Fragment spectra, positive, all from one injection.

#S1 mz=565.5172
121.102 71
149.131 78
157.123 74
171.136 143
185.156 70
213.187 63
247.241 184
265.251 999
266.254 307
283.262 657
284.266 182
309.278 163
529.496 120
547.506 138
Composition C36H69O4+; not identified further. Estimated probability 1.00. Observed at 7.8 min.
Assigned peaks: 121.102 C9H13+; 149.131 C11H17+; 157.123 C9H17O2+; 171.136 C10H19O2+; 247.241 C18H31+; 265.251 C18H33O+; 283.262 C18H35O2+; 309.278 C20H37O2+; 529.496 C36H65O2+ loss of 2 H2O; 547.506 C36H67O3+ loss of H2O

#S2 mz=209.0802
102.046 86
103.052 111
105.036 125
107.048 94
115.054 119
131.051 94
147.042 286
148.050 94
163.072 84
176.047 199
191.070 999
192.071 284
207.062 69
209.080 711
Composition C11H13O4+; not identified further. Estimated probability 1.00. Observed at 4.2 min.
Assigned peaks: 103.052 C8H7+; 107.048 C7H7O+; 115.054 C9H7+ loss of C2H6O4; 147.042 C9H7O2+ loss of C2H6O2; 191.070 C11H11O3+ loss of H2O; 209.080 precursor
Candidates for C11H12O4 [M+H]+, with the chance of each: 7% 6-Methoxymellein, COc1cc(O)c2c(c1)CC(C)OC2=O; 4% 3,4-dihydro-8-hydroxy-7-methoxy-3-methylisocoumarin, COc1ccc2c(c1O)C(=O)OC(C)C2; 3% 3-ethyl-7-hydroxy-6-methoxy-3H-2-benzofuran-1-one, CCC1OC(=O)c2c1ccc(OC)c2O; 3% Dihydroallovisnaginone, COc1cc2c(c(O)c1C(C)=O)CCO2; 83% other

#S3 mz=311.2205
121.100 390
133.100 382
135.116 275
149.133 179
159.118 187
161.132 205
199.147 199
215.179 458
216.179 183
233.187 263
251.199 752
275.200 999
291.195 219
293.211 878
Composition C18H31O4+; not identified further. Estimated probability 0.95. Observed at 5.2 min.
Assigned peaks: 121.100 C9H13+; 133.100 C10H13+; 135.116 C10H15+; 149.133 C11H17+; 159.118 C12H15+; 161.132 C12H17+; 199.147 C15H19+; 215.179 C16H23+ loss of C2H8O4; 233.187 C16H25O+ loss of C2H6O3; 251.199 C16H27O2+ loss of C2H4O2; 275.200 C18H27O2+ loss of 2 H2O; 293.211 C18H29O3+ loss of H2O

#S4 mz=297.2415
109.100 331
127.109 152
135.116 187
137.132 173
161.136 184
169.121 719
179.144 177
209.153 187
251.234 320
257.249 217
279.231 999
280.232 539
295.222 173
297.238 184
Composition C18H33O3+; not identified further. Estimated probability 1.00. Observed at 6.3 min.
Assigned peaks: 109.100 C8H13+; 127.109 C8H15O+; 135.116 C10H15+; 137.132 C10H17+; 169.121 C10H17O2+; 179.144 C12H19O+; 209.153 C13H21O2+ loss of C5H12O; 251.234 C17H31O+ loss of CH2O2; 279.231 C18H31O2+ loss of H2O; 297.238 precursor

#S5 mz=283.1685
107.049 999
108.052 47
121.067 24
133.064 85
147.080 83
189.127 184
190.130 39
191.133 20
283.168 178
Composition C19H23O2+; not identified further. Estimated probability 1.00. Observed at 4.3 min.
Assigned peaks: 107.049 C7H7O+; 133.064 C9H9O+; 147.080 C10H11O+; 189.127 C13H17O+ loss of C6H6O; 283.168 precursor
Candidates for C19H24O3 [M+H-H2O]+, with the chance of each: 10% Centrolobol, Oc1ccc(CCCCC(O)CCc2ccc(O)cc2)cc1; 90% other

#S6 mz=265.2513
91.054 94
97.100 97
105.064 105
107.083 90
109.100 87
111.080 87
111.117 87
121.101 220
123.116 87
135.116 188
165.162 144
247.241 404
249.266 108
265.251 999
Composition C18H33O+; not identified further. Estimated probability 0.94. Observed at 7.8 min.
Assigned peaks: 91.054 C7H7+; 97.100 C7H13+; 107.083 C8H11+; 109.100 C8H13+; 111.080 C7H11O+; 111.117 C8H15+; 121.101 C9H13+; 123.116 C9H15+; 135.116 C10H15+; 165.162 C12H21+; 247.241 C18H31+ loss of H2O; 265.251 precursor

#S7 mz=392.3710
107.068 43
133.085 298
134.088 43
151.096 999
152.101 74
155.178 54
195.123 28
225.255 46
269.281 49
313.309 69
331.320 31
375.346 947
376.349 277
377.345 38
Ion C22H50NO4+, likely [M+NH4]+ of C22H46O4; structure open. Estimated probability 0.97. Observed at 8.1 min.
Assigned peaks: 107.068 C4H11O3+; 151.096 C6H15O4+; 155.178 C11H23+; 313.309 C20H41O2+ loss of C2H9NO2; 375.346 C22H47O4+ loss of NH3
Candidates for C22H46O4 [M+NH4]+, with the chance of each: 29% 2-[2-(2-hexadecoxyethoxy)ethoxy]ethanol, CCCCCCCCCCCCCCCCOCCOCCOCCO; 12% 2-[2-[2-(2-hexyldecoxy)ethoxy]ethoxy]ethanol, CCCCCCCCC(CCCCCC)COCCOCCOCCO; 59% other

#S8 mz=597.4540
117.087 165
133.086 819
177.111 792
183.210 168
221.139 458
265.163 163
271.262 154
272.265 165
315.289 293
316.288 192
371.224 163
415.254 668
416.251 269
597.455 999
Ion C31H65O10+, likely [M+H]+ of C31H64O10; structure open. Estimated probability 0.91. Observed at 6.7 min.
Assigned peaks: 133.086 C6H13O3+; 177.111 C8H17O4+; 183.210 C13H27+; 221.139 C10H21O5+; 265.163 C12H25O6+; 271.262 C17H35O2+; 315.289 C19H39O3+; 371.224 C16H35O9+; 415.254 C18H39O10+; 597.455 precursor
Candidates for C31H64O10 [M+H]+, with the chance of each: 16% CCCCCCCCCCCCCOCCOCCOCCOCCOCCOCCOCCOCCOCCO; 5% CC(C)CCCCCCCCCCOCCOCCOCCOCCOCCOCCOCCOCCOCCO; 79% other

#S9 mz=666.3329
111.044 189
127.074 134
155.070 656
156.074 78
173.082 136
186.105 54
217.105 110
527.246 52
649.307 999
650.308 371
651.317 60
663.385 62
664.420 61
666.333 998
Ion C30H52NO15+, likely [M+NH4]+ of C30H48O15; structure open. Estimated probability 0.90. Observed at 4.8 min.
Assigned peaks: 111.044 C6H7O2+; 127.074 C7H11O2+; 155.070 C8H11O3+; 217.105 C10H17O5+; 649.307 C30H49O15+ loss of NH3; 666.333 precursor
Candidates for C30H48O15 [M+NH4]+, with the chance of each: 21% O=C1CCCCC(=O)OCCOCCOC(=O)CCCCC(=O)OCCOCCOC(=O)CCCCC(=O)OCCOCCO1 (in silico); 79% other

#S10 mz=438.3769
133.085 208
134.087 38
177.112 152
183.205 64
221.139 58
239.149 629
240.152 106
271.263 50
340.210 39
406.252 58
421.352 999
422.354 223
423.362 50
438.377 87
Ion C23H52NO6+, likely [M+NH4]+ of C23H48O6; structure open. Likely class: Organooxygen compounds. Estimated probability 0.93. Observed at 6.7 min.
Assigned peaks: 239.149 C10H23O6+; 421.352 C23H49O6+ loss of NH3; 438.377 precursor
Candidates for C23H48O6 [M+NH4]+, with the chance of each: 37% 2-[2-[2-[2-(2-tridecoxyethoxy)ethoxy]ethoxy]ethoxy]ethanol, CCCCCCCCCCCCCOCCOCCOCCOCCOCCO; 3% CCCCCCCCCCC(C)COCCOCCOCCOCCOCCO (in silico); 60% other

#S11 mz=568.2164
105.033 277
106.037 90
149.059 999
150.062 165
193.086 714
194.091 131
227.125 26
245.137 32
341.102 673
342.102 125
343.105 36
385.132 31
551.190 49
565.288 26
Composition C30H34NO10+; not identified further. Estimated probability 0.99. Observed at 6.0 min.
Assigned peaks: 105.033 C7H5O+; 149.059 C9H9O2+; 193.086 C11H13O3+; 551.190 C30H31O10+ loss of NH3

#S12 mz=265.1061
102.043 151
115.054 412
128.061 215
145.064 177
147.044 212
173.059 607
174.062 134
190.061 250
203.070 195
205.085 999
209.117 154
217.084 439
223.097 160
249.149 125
Composition C14H17O5+; not identified further. Estimated probability 0.99. Observed at 3.0 min.
Assigned peaks: 115.054 C9H7+; 145.064 C10H9O+; 147.044 C9H7O2+; 173.059 C11H9O2+ loss of C3H8O3; 203.070 C12H11O3+ loss of C2H6O2; 205.085 C12H13O3+ loss of C2H4O2; 209.117 C12H17O3+ loss of C2O2; 217.084 C13H13O3+ loss of CH4O2; 223.097 C12H15O4+ loss of C2H2O

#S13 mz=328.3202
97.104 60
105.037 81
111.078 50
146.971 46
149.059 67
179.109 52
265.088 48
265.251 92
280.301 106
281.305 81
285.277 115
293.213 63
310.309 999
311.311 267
Composition C20H42NO2+; not identified further. Estimated probability 0.98. Observed at 5.9 min.
Assigned peaks: 111.078 C7H11O+; 265.251 C18H33O+ loss of C2H9NO; 280.301 C19H38N+ loss of CH4O2; 285.277 C18H37O2+ loss of C2H5N; 310.309 C20H40NO+ loss of H2O

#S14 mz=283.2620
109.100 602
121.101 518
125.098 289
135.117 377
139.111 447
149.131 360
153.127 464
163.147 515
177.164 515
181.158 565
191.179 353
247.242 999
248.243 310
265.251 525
Ion C18H35O2+, likely [M+H]+ of C18H34O2; structure open. Estimated probability 1.00. Observed at 7.7 min.
Assigned peaks: 109.100 C8H13+; 121.101 C9H13+; 135.117 C10H15+; 139.111 C9H15O+; 149.131 C11H17+; 153.127 C10H17O+; 181.158 C12H21O+; 247.242 C18H31+ loss of 2 H2O; 265.251 C18H33O+ loss of H2O

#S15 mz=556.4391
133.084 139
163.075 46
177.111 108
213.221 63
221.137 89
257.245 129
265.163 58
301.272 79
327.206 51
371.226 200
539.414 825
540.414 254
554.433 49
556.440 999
Ion C28H62NO9+, likely [M+NH4]+ of C28H58O9; structure open. Estimated probability 0.97. Observed at 6.6 min.
Assigned peaks: 133.084 C6H13O3+; 163.075 C10H11O2+; 177.111 C8H17O4+; 213.221 C14H29O+; 221.137 C10H21O5+; 257.245 C16H33O2+; 265.163 C12H25O6+; 301.272 C18H37O3+; 371.226 C16H35O9+; 539.414 C28H59O9+ loss of NH3
Candidates for C28H58O9 [M+NH4]+, with the chance of each: 46% Octaethylene glycol monododecyl ether, CCCCCCCCCCCCOCCOCCOCCOCCOCCOCCOCCOCCO; 54% other

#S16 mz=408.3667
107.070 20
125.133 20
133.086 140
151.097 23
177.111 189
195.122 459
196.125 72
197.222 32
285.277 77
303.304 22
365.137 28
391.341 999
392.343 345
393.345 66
Ion C22H50NO5+, likely [M+NH4]+ of C22H46O5; structure open. Estimated probability 0.97. Observed at 7.4 min.
Assigned peaks: 195.122 C8H19O5+; 391.341 C22H47O5+ loss of NH3
Candidates for C22H46O5 [M+NH4]+, with the chance of each: 45% 2-[2-[2-(2-tetradecoxyethoxy)ethoxy]ethoxy]ethanol, CCCCCCCCCCCCCCOCCOCCOCCOCCO; 3% CCCCCCCCCCC(C)CCOCCOCCOCCOCCO (in silico); 52% other

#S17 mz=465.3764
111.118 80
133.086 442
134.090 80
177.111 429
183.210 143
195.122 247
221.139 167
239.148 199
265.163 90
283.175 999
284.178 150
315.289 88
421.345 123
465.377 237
Ion C25H53O7+, likely [M+H]+ of C25H52O7; structure open. Estimated probability 0.93. Observed at 6.8 min.
Assigned peaks: 111.118 C8H15+; 183.210 C13H27+; 195.122 C8H19O5+; 239.148 C10H23O6+; 265.163 C12H25O6+; 283.175 C12H27O7+; 315.289 C19H39O3+; 465.377 precursor
Candidates for C25H52O7 [M+H]+, with the chance of each: 21% CCCCCCCCCCCCCOCCOCCOCCOCCOCCOCCO; 12% CC(C)CCCCCCCCCCOCCOCCOCCOCCOCCOCCO; 67% other

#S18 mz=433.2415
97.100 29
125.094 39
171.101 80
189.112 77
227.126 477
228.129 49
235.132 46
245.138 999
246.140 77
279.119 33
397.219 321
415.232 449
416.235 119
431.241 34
Best ion formula, uncertain: C21H37O9+. Observed at 4.2 min.
Assigned peaks: 171.101 C9H15O3+; 189.112 C9H17O4+; 227.126 C12H19O4+; 235.132 C14H19O3+; 245.138 C12H21O5+; 397.219 C21H33O7+ loss of 2 H2O; 415.232 C21H35O8+ loss of H2O

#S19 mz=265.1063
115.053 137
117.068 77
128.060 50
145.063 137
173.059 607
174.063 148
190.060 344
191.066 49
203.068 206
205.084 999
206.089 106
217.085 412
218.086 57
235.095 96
Composition C14H17O5+; not identified further. Estimated probability 1.00. Observed at 3.6 min.
Assigned peaks: 115.053 C9H7+; 117.068 C9H9+; 145.063 C10H9O+; 173.059 C11H9O2+ loss of C3H8O3; 203.068 C12H11O3+ loss of C2H6O2; 205.084 C12H13O3+ loss of C2H4O2; 217.085 C13H13O3+ loss of CH4O2; 235.095 C13H15O4+ loss of CH2O

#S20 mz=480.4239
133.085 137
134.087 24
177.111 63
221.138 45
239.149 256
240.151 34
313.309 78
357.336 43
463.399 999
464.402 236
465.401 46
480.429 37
Ion C26H58NO6+, likely [M+NH4]+ of C26H54O6; structure open. Estimated probability 0.97. Observed at 8.0 min.
Assigned peaks: 239.149 C10H23O6+; 463.399 C26H55O6+ loss of NH3
Candidates for C26H54O6 [M+NH4]+, with the chance of each: 46% 2-[2-[2-[2-(2-hexadecoxyethoxy)ethoxy]ethoxy]ethoxy]ethanol, CCCCCCCCCCCCCCCCOCCOCCOCCOCCOCCO; 54% other

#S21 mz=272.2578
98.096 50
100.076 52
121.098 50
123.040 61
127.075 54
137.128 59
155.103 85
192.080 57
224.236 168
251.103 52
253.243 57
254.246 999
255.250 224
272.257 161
Composition C16H34NO2+; not identified further. Estimated probability 0.91. Observed at 4.8 min.
Assigned peaks: 98.096 C6H12N+; 100.076 C5H10NO+; 127.075 C7H11O2+; 224.236 C15H30N+ loss of CH4O2; 254.246 C16H32NO+ loss of H2O; 272.257 precursor
Candidates for C16H33NO2 [M+H]+, with the chance of each: 9% 3-dehydrohexadecasphinganine, CCCCCCCCCCCCCC(=O)C(N)CO; 91% other

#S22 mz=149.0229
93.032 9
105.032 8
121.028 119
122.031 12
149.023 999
Composition C8H5O3+; not identified further. Estimated probability 0.99. Observed at 6.3 min.
Assigned peaks: 93.032 C6H5O+ loss of C2O2; 105.032 C7H5O+ loss of CO2; 121.028 C7H5O2+ loss of CO; 149.023 precursor

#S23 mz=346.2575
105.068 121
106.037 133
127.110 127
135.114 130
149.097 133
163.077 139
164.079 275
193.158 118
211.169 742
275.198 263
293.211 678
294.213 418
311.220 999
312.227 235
Ion C18H36NO5+, likely [M+NH4]+ of C18H32O5; structure open. Estimated probability 0.92. Observed at 3.8 min.
Assigned peaks: 105.068 C8H9+; 127.110 C8H15O+; 135.114 C10H15+; 149.097 C10H13O+; 211.169 C13H23O2+; 275.198 C18H27O2+ loss of H9NO3; 293.211 C18H29O3+ loss of 2 H2O + NH3; 311.220 C18H31O4+ loss of H2O + NH3

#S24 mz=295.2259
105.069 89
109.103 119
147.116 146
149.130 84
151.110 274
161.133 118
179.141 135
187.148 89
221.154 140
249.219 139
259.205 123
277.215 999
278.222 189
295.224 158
Composition C18H31O3+; not identified further. Estimated probability 1.00. Observed at 6.1 min.
Assigned peaks: 105.069 C8H9+; 147.116 C11H15+; 149.130 C11H17+; 151.110 C10H15O+; 161.133 C12H17+; 179.141 C12H19O+; 221.154 C14H21O2+ loss of C4H10O; 249.219 C17H29O+ loss of CH2O2; 259.205 C18H27O+ loss of 2 H2O; 277.215 C18H29O2+ loss of H2O; 295.224 precursor

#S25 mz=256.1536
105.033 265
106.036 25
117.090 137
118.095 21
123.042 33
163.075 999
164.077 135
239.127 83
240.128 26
Ion C13H22NO4+, likely [M+NH4]+ of C13H18O4; structure open. Estimated probability 0.98. Observed at 4.1 min.
Assigned peaks: 105.033 C7H5O+; 117.090 C6H13O2+; 163.075 C10H11O2+ loss of C3H11NO2; 239.127 C13H19O4+ loss of NH3
Candidates for C13H18O4 [M+NH4]+, with the chance of each: 28% 1-(2-hydroxypropoxy)propan-2-yl benzoate, CC(O)COCC(C)OC(=O)c1ccccc1; 9% 1-(1-hydroxypropan-2-yloxy)propan-2-yl benzoate, CC(CO)OCC(C)OC(=O)c1ccccc1; 7% 2-(2-hydroxypropoxy)propyl benzoate, CC(O)COC(C)COC(=O)c1ccccc1; 3% 2-(1-hydroxypropan-2-yloxy)propyl benzoate, CC(CO)OC(C)COC(=O)c1ccccc1; 53% other

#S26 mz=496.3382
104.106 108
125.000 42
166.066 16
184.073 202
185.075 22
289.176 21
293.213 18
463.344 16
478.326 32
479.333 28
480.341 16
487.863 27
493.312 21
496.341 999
Composition C24H51NO7P+; not identified further. Estimated probability 0.96. Observed at 5.8 min.
Assigned peaks: 104.106 C5H14NO+; 125.000 C2H6O4P+; 166.066 C12H8N+; 478.326 C24H49NO6P+ loss of H2O; 496.341 precursor

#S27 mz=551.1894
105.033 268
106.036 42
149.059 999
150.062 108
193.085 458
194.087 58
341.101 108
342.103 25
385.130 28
Ion C30H31O10+, likely [M+H]+ of C30H30O10; structure open. Estimated probability 0.98. Observed at 6.0 min.
Assigned peaks: 105.033 C7H5O+; 149.059 C9H9O2+; 193.085 C11H13O3+; 341.101 C19H17O6+
Candidates for C30H30O10 [M+H]+, with the chance of each: 22% O=C(OCCOCCOC(=O)c1ccccc1C(=O)OCCOCCOC(=O)c1ccccc1)c1ccccc1 (in silico); 78% other

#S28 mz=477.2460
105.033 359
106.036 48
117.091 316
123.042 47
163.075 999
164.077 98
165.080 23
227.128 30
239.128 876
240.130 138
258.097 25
Composition C26H37O8+; not identified further. Likely class: Benzene and substituted derivatives. Estimated probability 0.99. Observed at 4.1 min.
Assigned peaks: 105.033 C7H5O+; 117.091 C6H13O2+; 123.042 C7H7O2+; 163.075 C10H11O2+; 239.128 C13H19O4+

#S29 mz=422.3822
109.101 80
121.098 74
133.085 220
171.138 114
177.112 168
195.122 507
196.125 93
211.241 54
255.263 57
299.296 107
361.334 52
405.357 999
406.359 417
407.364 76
Ion C23H52NO5+, likely [M+NH4]+ of C23H48O5; structure open. Likely class: Organooxygen compounds. Estimated probability 0.94. Observed at 7.7 min.
Assigned peaks: 109.101 C8H13+; 171.138 C10H19O2+; 195.122 C8H19O5+; 211.241 C15H31+; 405.357 C23H49O5+ loss of NH3
Candidates for C23H48O5 [M+NH4]+, with the chance of each: 46% 2-[2-[2-(2-pentadecoxyethoxy)ethoxy]ethoxy]ethanol, CCCCCCCCCCCCCCCOCCOCCOCCOCCO; 3% CC(C)CCCC(C)CCCC(C)CCOCCOCCOCCOCCO; 51% other

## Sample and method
Source: Homo sapiens
Instrument: maXis
Preparation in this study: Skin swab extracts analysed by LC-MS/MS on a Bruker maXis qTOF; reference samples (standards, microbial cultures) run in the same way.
This injection: material: skin swab
Study: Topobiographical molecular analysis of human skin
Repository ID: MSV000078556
